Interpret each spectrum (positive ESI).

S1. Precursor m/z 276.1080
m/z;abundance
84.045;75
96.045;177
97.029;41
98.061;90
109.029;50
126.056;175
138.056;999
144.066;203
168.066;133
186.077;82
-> Ion formula C11H18NO7+; adduct and structure open. (p = 1.00). Retention time: 2.8 min. Energy setting: 35.
Peak formulas, by exact mass: 186.077 C8H12NO4+ (C3H6O3 lost); 168.066 C8H10NO3+ (C3H8O4 lost); 144.066 C6H10NO3+ (C5H8O4 lost); 138.056 C7H8NO2+ (C4H10O5 lost); 126.056 C6H8NO2+ (C5H10O5 lost); 109.029 C6H5O2+ (C5H13NO5 lost); 98.061 C5H8NO+ (C6H10O6 lost); 97.029 C5H5O2+ (C6H13NO5 lost); 96.045 C5H6NO+ (C6H12O6 lost); 84.045 C4H6NO+ (C7H12O6 lost)

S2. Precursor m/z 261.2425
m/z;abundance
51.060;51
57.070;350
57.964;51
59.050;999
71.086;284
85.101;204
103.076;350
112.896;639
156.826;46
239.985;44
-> Likely formula C15H32O3 ([M+H]+, ion C15H33O3+). (p = 0.97). Retention time: 2.8 min. Energy setting: 35.
Structure candidates for C15H32O3 [M+H]+, most likely first: 1-[2-(2-methoxyethoxy)ethoxy]decane, CCCCCCCCCCOCCOCCOC 0.45; something else 0.55
Peak formulas, by exact mass: 103.076 C5H11O2+ (C10H22O lost); 85.101 C6H13+ (C9H20O3 lost); 71.086 C5H11+ (C10H22O3 lost); 59.050 C3H7O+; 57.070 C4H9+

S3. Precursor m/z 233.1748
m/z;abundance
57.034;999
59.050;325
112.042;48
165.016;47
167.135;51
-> Ion formula C12H25O4+; adduct and structure open. (p = 0.98). Retention time: 2.8 min. Energy setting: 35.
Structure candidates, most likely first: CC=COC(C)COCC(C)OCC(C)O as [M+H]+ (in silico) 0.07; Tetrapropylene glycol, CC(O)COC(C)COC(C)COC(C)CO as [M+H-H2O]+ 0.05; CC=COCC(C)OCC(C)OCC(C)O as [M+H]+ 0.05; something else 0.83
Peak formulas, by exact mass: 59.050 C3H7O+ (C9H18O3 lost); 57.034 C3H5O+ (C9H20O3 lost)

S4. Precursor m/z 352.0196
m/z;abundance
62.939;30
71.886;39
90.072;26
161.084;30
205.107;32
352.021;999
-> Unknown. Retention time: 2.8 min. Energy setting: 35.

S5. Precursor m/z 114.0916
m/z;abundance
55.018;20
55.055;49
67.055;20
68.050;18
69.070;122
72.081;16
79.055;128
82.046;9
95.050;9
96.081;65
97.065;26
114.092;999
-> Ion formula C6H12NO+; adduct and structure open. (p = 1.00). Retention time: 2.8 min. Energy setting: 35.
Peak formulas, by exact mass: 114.092 C6H12NO+ precursor; 97.065 C6H9O+ (NH3 lost); 96.081 C6H10N+ (H2O lost); 79.055 C6H7+ (H2O + NH3 lost); 72.081 C4H10N+ (C2H2O lost); 69.070 C5H9+ (CH3NO lost); 68.050 C4H6N+ (C2H6O lost); 67.055 C5H7+ (CH5NO lost); 55.055 C4H7+ (C2H5NO lost); 55.018 C3H3O+ (C3H9N lost)

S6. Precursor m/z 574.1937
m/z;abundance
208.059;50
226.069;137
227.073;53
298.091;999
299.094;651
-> Not annotated. Retention time: 2.9 min. Energy setting: 35.

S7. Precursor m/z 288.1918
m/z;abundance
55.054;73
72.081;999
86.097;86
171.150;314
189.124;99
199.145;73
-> Likely formula C13H25N3O4 ([M+H]+, ion C13H26N3O4+). (p = 0.99). Retention time: 2.9 min. Energy setting: 35.
Structure candidates for C13H25N3O4 [M+H]+, most likely first: Val-Val-Ala, CC(NC(=O)C(NC(=O)C(N)C(C)C)C(C)C)C(=O)O 0.27; Val-Ala-Val, CC(NC(=O)C(N)C(C)C)C(=O)NC(C(=O)O)C(C)C 0.07; something else 0.66
Peak formulas, by exact mass: 199.145 C10H19N2O2+ (C3H7NO2 lost); 189.124 C8H17N2O3+ (C5H9NO lost); 171.150 C9H19N2O+ (C4H7NO3 lost); 86.097 C5H12N+; 72.081 C4H10N+; 55.054 C4H7+

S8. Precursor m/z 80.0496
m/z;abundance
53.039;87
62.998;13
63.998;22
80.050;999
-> Ion formula C5H6N+; adduct and structure open. May be an in-source fragment. (p = 1.00). Retention time: 2.9 min. Energy setting: 35.
Peak formulas, by exact mass: 80.050 C5H6N+ precursor; 53.039 C4H5+ (HCN lost)

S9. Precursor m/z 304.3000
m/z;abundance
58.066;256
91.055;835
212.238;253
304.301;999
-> [M]+ of C21H38N: Benzododecinium, CCCCCCCCCCCC[N+](C)(C)Cc1ccccc1, or an isomer much like it. (p = 0.97). Retention time: 2.9 min. Energy setting: 35.
Structure candidates for C21H38N [M]+, most likely first: Benzododecinium, CCCCCCCCCCCC[N+](C)(C)Cc1ccccc1 0.97; something else 0.03
Peak formulas, by exact mass: 304.301 C21H38N+ precursor; 212.238 C14H30N+ (C7H8 lost); 91.055 C7H7+; 58.066 C3H8N+

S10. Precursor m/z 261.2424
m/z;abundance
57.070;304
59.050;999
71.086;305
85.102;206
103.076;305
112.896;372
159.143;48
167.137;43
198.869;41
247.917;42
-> Likely formula C15H32O3 ([M+H]+, ion C15H33O3+). (p = 0.97). Retention time: 2.9 min. Energy setting: 35.
Structure candidates for C15H32O3 [M+H]+, most likely first: 1-[2-(2-methoxyethoxy)ethoxy]decane, CCCCCCCCCCOCCOCCOC 0.45; something else 0.55
Peak formulas, by exact mass: 103.076 C5H11O2+ (C10H22O lost); 85.102 C6H13+ (C9H20O3 lost); 71.086 C5H11+ (C10H22O3 lost); 59.050 C3H7O+; 57.070 C4H9+

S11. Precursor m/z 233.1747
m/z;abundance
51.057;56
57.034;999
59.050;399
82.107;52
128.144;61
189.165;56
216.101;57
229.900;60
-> Ion formula C12H25O4+; adduct and structure open. (p = 0.91). Retention time: 2.9 min. Energy setting: 35.
Structure candidates, most likely first: Tetrapropylene glycol, CC(O)COC(C)COC(C)COC(C)CO as [M+H-H2O]+ 0.05; 3-[3-(3-prop-2-enoxypropoxy)propoxy]propan-1-ol, C=CCOCCCOCCCOCCCO as [M+H]+ 0.04; CC=COC(C)COCC(C)OCC(C)O as [M+H]+ (in silico) 0.03; something else 0.88
Peak formulas, by exact mass: 59.050 C3H7O+ (C9H18O3 lost); 57.034 C3H5O+ (C9H20O3 lost)

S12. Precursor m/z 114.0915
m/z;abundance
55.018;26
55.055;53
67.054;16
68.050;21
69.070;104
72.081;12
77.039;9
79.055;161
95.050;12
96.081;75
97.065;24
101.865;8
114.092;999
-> Ion formula C6H12NO+; adduct and structure open. (p = 1.00). Retention time: 2.9 min. Energy setting: 35.
Peak formulas, by exact mass: 114.092 C6H12NO+ precursor; 97.065 C6H9O+ (NH3 lost); 96.081 C6H10N+ (H2O lost); 79.055 C6H7+ (H2O + NH3 lost); 72.081 C4H10N+ (C2H2O lost); 69.070 C5H9+ (CH3NO lost); 68.050 C4H6N+ (C2H6O lost); 67.054 C5H7+ (CH5NO lost); 55.055 C4H7+ (C2H5NO lost); 55.018 C3H3O+ (C3H9N lost)

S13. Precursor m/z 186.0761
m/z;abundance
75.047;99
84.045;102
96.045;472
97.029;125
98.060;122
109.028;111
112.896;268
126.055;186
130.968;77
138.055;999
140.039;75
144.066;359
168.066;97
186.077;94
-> Ion formula C8H12NO4+; adduct and structure open. (p = 1.00). Retention time: 2.9 min. Energy setting: 35.
Peak formulas, by exact mass: 186.077 C8H12NO4+ precursor; 168.066 C8H10NO3+ (H2O lost); 144.066 C6H10NO3+ (C2H2O lost); 138.055 C7H8NO2+ (CH4O2 lost); 126.055 C6H8NO2+ (C2H4O2 lost); 109.028 C6H5O2+ (C2H7NO2 lost); 98.060 C5H8NO+ (C3H4O3 lost); 97.029 C5H5O2+ (C3H7NO2 lost); 96.045 C5H6NO+ (C3H6O3 lost); 84.045 C4H6NO+ (C4H6O3 lost)

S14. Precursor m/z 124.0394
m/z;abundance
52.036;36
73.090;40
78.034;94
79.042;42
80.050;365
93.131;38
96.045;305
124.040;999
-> Ion formula C6H6NO2+; adduct and structure open. (p = 1.00). Retention time: 2.9 min. Energy setting: 35.
Peak formulas, by exact mass: 124.040 C6H6NO2+ precursor; 96.045 C5H6NO+ (CO lost); 80.050 C5H6N+ (CO2 lost); 79.042 C5H5N+•; 78.034 C5H4N+ (CH2O2 lost)

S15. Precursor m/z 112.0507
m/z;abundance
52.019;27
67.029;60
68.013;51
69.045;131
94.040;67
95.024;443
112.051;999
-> [M+H]+, C4H5N3O, N=c1ccnc(O)[nH]1, Cytosine [level 2]. Retention time: 2.9 min. Energy setting: 35.
Peak formulas, by exact mass: 112.051 C4H6N3O+ precursor; 95.024 C4H3N2O+ (NH3 lost); 94.040 C4H4N3+ (H2O lost); 69.045 C3H5N2+ (HNCO lost); 68.013 C3H2NO+ (CH4N2 lost); 67.029 C3H3N2+ (CH3NO lost); 52.019 C3H2N+ (CH4N2O lost)

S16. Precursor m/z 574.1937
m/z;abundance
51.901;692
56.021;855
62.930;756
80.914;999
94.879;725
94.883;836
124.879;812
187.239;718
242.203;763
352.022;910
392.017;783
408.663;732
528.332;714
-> Unknown. Retention time: 2.9 min. Energy setting: 35.

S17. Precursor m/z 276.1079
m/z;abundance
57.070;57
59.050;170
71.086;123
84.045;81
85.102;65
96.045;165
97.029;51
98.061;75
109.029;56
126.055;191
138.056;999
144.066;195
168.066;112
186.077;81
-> Ion formula C11H18NO7+; adduct and structure open. (p = 1.00). Retention time: 3.0 min. Energy setting: 35.
Peak formulas, by exact mass: 186.077 C8H12NO4+ (C3H6O3 lost); 168.066 C8H10NO3+ (C3H8O4 lost); 144.066 C6H10NO3+ (C5H8O4 lost); 138.056 C7H8NO2+ (C4H10O5 lost); 126.055 C6H8NO2+ (C5H10O5 lost); 109.029 C6H5O2+ (C5H13NO5 lost); 98.061 C5H8NO+ (C6H10O6 lost); 97.029 C5H5O2+ (C6H13NO5 lost); 96.045 C5H6NO+ (C6H12O6 lost); 85.102 C6H13+ (C5H5NO7 lost); 84.045 C4H6NO+ (C7H12O6 lost); 71.086 C5H11+; 59.050 C3H7O+; 57.070 C4H9+

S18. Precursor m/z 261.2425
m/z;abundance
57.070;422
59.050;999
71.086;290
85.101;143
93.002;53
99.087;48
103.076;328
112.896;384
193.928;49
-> Likely formula C15H32O3 ([M+H]+, ion C15H33O3+). (p = 0.97). Retention time: 3.0 min. Energy setting: 35.
Structure candidates for C15H32O3 [M+H]+, most likely first: 1-[2-(2-methoxyethoxy)ethoxy]decane, CCCCCCCCCCOCCOCCOC 0.45; something else 0.55
Peak formulas, by exact mass: 103.076 C5H11O2+ (C10H22O lost); 85.101 C6H13+ (C9H20O3 lost); 71.086 C5H11+ (C10H22O3 lost); 59.050 C3H7O+; 57.070 C4H9+

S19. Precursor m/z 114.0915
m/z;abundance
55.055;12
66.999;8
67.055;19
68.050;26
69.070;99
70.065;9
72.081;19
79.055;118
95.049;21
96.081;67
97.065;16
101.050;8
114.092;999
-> Ion formula C6H12NO+; adduct and structure open. (p = 1.00). Retention time: 3.0 min. Energy setting: 35.
Peak formulas, by exact mass: 114.092 C6H12NO+ precursor; 97.065 C6H9O+ (NH3 lost); 96.081 C6H10N+ (H2O lost); 79.055 C6H7+ (H2O + NH3 lost); 72.081 C4H10N+ (C2H2O lost); 70.065 C4H8N+ (C2H4O lost); 69.070 C5H9+ (CH3NO lost); 68.050 C4H6N+ (C2H6O lost); 67.055 C5H7+ (CH5NO lost); 55.055 C4H7+ (C2H5NO lost)

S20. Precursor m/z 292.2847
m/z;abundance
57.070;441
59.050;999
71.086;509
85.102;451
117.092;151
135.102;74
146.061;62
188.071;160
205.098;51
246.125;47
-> Likely formula C16H34O3 ([M+NH4]+, ion C16H38NO3+). (p = 0.94). Retention time: 3.0 min. Energy setting: 35.
Peak formulas, by exact mass: 135.102 C6H15O3+ (C10H23N lost); 117.092 C6H13O2+ (C10H25NO lost); 85.102 C6H13+; 71.086 C5H11+; 59.050 C3H7O+; 57.070 C4H9+

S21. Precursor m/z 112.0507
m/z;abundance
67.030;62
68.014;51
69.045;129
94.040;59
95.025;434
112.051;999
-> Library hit: Cytosine; C4H5N3O; [M+H]+; N=c1ccnc(O)[nH]1. Retention time: 3.0 min. Energy setting: 35.
Peak formulas, by exact mass: 112.051 C4H6N3O+ precursor; 95.025 C4H3N2O+ (NH3 lost); 94.040 C4H4N3+ (H2O lost); 69.045 C3H5N2+ (HNCO lost); 68.014 C3H2NO+ (CH4N2 lost); 67.030 C3H3N2+ (CH3NO lost)

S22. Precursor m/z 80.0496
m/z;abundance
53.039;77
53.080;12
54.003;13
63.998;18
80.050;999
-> Ion formula C5H6N+; adduct and structure open. May be an in-source fragment. (p = 0.98). Retention time: 3.0 min. Energy setting: 35.
Peak formulas, by exact mass: 80.050 C5H6N+ precursor; 53.039 C4H5+ (HCN lost)

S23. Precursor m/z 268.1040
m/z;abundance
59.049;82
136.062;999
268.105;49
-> Tentative composition C10H14N5O4+. (p = 0.73). Retention time: 3.0 min. Energy setting: 35.
Structure candidates for C10H13N5O4 [M+H]+, most likely first: 2-(hydroxymethyl)-5-(2-imino-1H-purin-9-yl)oxolane-3,4-diol, N=c1nc2c(c[nH]1)ncn2C1OC(CO)C(O)C1O 0.14; Adenosine, Nc1ncnc2c1ncn2C1OC(CO)C(O)C1O 0.06; something else 0.80
Peak formulas, by exact mass: 268.105 C10H14N5O4+ precursor; 136.062 C5H6N5+ (C5H8O4 lost); 59.049 C3H7O+

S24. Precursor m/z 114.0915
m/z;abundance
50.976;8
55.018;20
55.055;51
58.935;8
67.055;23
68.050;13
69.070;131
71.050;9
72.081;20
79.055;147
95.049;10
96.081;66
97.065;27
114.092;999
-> Ion formula C6H12NO+; adduct and structure open. (p = 1.00). Retention time: 3.1 min. Energy setting: 35.
Peak formulas, by exact mass: 114.092 C6H12NO+ precursor; 97.065 C6H9O+ (NH3 lost); 96.081 C6H10N+ (H2O lost); 79.055 C6H7+ (H2O + NH3 lost); 72.081 C4H10N+ (C2H2O lost); 71.050 C4H7O+ (C2H5N lost); 69.070 C5H9+ (CH3NO lost); 68.050 C4H6N+ (C2H6O lost); 67.055 C5H7+ (CH5NO lost); 55.055 C4H7+ (C2H5NO lost); 55.018 C3H3O+ (C3H9N lost)

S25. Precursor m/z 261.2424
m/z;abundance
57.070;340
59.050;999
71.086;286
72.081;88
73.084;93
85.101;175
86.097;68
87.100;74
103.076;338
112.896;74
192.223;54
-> Likely formula C15H32O3 ([M+H]+, ion C15H33O3+). Likely class: Organooxygen compounds. (p = 0.96). Retention time: 3.1 min. Energy setting: 35.
Structure candidates for C15H32O3 [M+H]+, most likely first: 1-[2-(2-methoxyethoxy)ethoxy]decane, CCCCCCCCCCOCCOCCOC 0.45; something else 0.55
Peak formulas, by exact mass: 103.076 C5H11O2+ (C10H22O lost); 85.101 C6H13+ (C9H20O3 lost); 71.086 C5H11+ (C10H22O3 lost); 59.050 C3H7O+; 57.070 C4H9+

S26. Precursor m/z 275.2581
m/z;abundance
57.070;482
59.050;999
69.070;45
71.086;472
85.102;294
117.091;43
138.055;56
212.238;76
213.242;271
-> Likely formula C16H34O3 ([M+H]+, ion C16H35O3+). (p = 0.96). Retention time: 3.1 min. Energy setting: 35.
Structure candidates for C16H34O3 [M+H]+, most likely first: 1-(1-decoxypropan-2-yloxy)propan-2-ol, CCCCCCCCCCOCC(C)OCC(C)O 0.11; CC(C)CCCC(C)CCOCC(C)OCC(C)O (in silico) 0.08; something else 0.81
Peak formulas, by exact mass: 117.091 C6H13O2+ (C10H22O lost); 85.102 C6H13+ (C10H22O3 lost); 71.086 C5H11+; 69.070 C5H9+; 59.050 C3H7O+; 57.070 C4H9+

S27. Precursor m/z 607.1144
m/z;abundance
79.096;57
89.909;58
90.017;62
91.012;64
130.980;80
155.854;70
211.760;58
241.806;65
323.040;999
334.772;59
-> No annotation. Retention time: 3.1 min. Energy setting: 35.

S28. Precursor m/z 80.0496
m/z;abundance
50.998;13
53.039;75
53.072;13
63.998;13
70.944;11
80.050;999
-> Ion formula C5H6N+; adduct and structure open. (p = 0.95). Retention time: 3.1 min. Energy setting: 35.
Peak formulas, by exact mass: 80.050 C5H6N+ precursor; 53.039 C4H5+ (HCN lost)

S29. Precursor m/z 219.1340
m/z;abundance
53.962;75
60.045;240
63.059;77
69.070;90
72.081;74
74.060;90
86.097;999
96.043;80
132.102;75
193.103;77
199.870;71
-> Likely formula C9H18N2O4 ([M+H]+, ion C9H19N2O4+). Likely class: Carboxylic acids and derivatives. (p = 0.95). Retention time: 3.1 min. Energy setting: 35.
Structure candidates for C9H18N2O4 [M+H]+, most likely first: isoleucylserine, CCC(C)C(N)C(=O)NC(CO)C(=O)O 0.26; Leu-Ser, CC(C)CC(N)C(=O)NC(CO)C(=O)O 0.06; something else 0.68
Peak formulas, by exact mass: 132.102 C6H14NO2+ (C3H5NO2 lost); 86.097 C5H12N+ (C4H7NO4 lost); 74.060 C3H8NO+ (C6H11NO3 lost); 72.081 C4H10N+ (C5H9NO4 lost); 69.070 C5H9+ (C4H10N2O4 lost); 60.045 C2H6NO+ (C7H13NO3 lost)

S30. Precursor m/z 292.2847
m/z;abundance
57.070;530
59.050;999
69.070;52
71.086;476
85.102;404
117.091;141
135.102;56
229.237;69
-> Likely formula C16H34O3 ([M+NH4]+, ion C16H38NO3+). (p = 0.95). Retention time: 3.1 min. Energy setting: 35.
Peak formulas, by exact mass: 135.102 C6H15O3+ (C10H23N lost); 117.091 C6H13O2+ (C10H25NO lost); 85.102 C6H13+; 71.086 C5H11+; 69.070 C5H9+; 59.050 C3H7O+; 57.070 C4H9+

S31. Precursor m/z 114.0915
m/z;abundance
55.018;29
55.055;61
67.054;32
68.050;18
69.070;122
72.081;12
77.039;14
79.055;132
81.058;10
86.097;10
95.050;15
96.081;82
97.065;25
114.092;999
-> Ion formula C6H12NO+; adduct and structure open. (p = 1.00). Retention time: 3.1 min. Energy setting: 35.
Peak formulas, by exact mass: 114.092 C6H12NO+ precursor; 97.065 C6H9O+ (NH3 lost); 96.081 C6H10N+ (H2O lost); 86.097 C5H12N+ (CO lost); 79.055 C6H7+ (H2O + NH3 lost); 72.081 C4H10N+ (C2H2O lost); 69.070 C5H9+ (CH3NO lost); 68.050 C4H6N+ (C2H6O lost); 67.054 C5H7+ (CH5NO lost); 55.055 C4H7+ (C2H5NO lost); 55.018 C3H3O+ (C3H9N lost)

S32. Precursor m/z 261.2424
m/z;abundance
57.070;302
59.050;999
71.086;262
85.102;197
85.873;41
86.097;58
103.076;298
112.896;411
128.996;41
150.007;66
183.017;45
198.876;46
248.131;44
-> Likely formula C15H32O3 ([M+H]+, ion C15H33O3+). (p = 0.96). Retention time: 3.1 min. Energy setting: 35.
Structure candidates for C15H32O3 [M+H]+, most likely first: 1-[2-(2-methoxyethoxy)ethoxy]decane, CCCCCCCCCCOCCOCCOC 0.45; something else 0.55
Peak formulas, by exact mass: 103.076 C5H11O2+ (C10H22O lost); 85.102 C6H13+ (C9H20O3 lost); 71.086 C5H11+ (C10H22O3 lost); 59.050 C3H7O+; 57.070 C4H9+

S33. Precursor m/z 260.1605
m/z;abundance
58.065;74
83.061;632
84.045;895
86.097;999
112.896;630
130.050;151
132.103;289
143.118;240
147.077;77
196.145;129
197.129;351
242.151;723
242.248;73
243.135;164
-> Likely formula C11H21N3O4 ([M+H]+, ion C11H22N3O4+). (p = 0.95). Retention time: 3.1 min. Energy setting: 35.
Structure candidates for C11H21N3O4 [M+H]+, most likely first: Gln-Ile, CCC(C)C(NC(=O)C(N)CCC(N)=O)C(=O)O 0.13; Gln-Leu, CC(C)CC(NC(=O)C(N)CCC(N)=O)C(=O)O 0.04; something else 0.83
Peak formulas, by exact mass: 243.135 C11H19N2O4+ (NH3 lost); 242.151 C11H20N3O3+ (H2O lost); 197.129 C10H17N2O2+ (CH5NO2 lost); 196.145 C10H18N3O+ (CH2O2 + H2O lost); 147.077 C5H11N2O3+ (C6H11NO lost); 143.118 C7H15N2O+ (C4H7NO3 lost); 132.103 C6H14NO2+ (C5H8N2O2 lost); 130.050 C5H8NO3+ (C6H14N2O lost); 86.097 C5H12N+ (C6H10N2O4 lost); 84.045 C4H6NO+ (C7H16N2O3 lost); 83.061 C4H7N2+ (C7H15NO4 lost); 58.065 C3H8N+

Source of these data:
Source: Vibrio cholerae
Mass spectrometer: Thermo Fusion Orbitrap
Method: hilic pos
Strain: N16961 background
Material: bacterial cells
Run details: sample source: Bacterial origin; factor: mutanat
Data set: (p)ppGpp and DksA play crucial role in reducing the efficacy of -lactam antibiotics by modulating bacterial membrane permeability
